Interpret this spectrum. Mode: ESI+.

MsmsSpectrum(Title="F1", ParentMz=752.6436, Z="1+", peakList=[(88.1129,1.00,"C5H14N+"),(236.1498,0.85,"C10H22NO5+"),(752.6424,0.64,"precursor"),(514.4123,0.28,"C29H56NO6+"),(89.1162,0.18),(58.0661,0.14,"C3H8N+"),(144.1022,0.13,"C7H14NO2+"),(496.4016,0.12,"C29H54NO5+"),(474.3797,0.12,"C26H52NO6+"),(59.0614,0.10),(361.2758,0.09,"C23H37O3+"),(515.4146,0.07),(456.3703,0.07,"C26H50NO5+"),(162.1125,0.05,"C7H16NO3+"),(237.1541,0.05),(67.0551,0.05,"C5H7+"),(60.0817,0.05),(81.0707,0.04,"C6H9+"),(392.2935,0.04),(91.9334,0.04),(69.0706,0.04),(95.0864,0.03)])
ID: DGTS or DGTA betaine lipid; DGTS 35:1; C45H85NO7; [M+H]+. Retention time: 13.5 min.

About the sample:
Sample origin: Homo sapiens
Mass spectrometer: Q-Exactive
Preparation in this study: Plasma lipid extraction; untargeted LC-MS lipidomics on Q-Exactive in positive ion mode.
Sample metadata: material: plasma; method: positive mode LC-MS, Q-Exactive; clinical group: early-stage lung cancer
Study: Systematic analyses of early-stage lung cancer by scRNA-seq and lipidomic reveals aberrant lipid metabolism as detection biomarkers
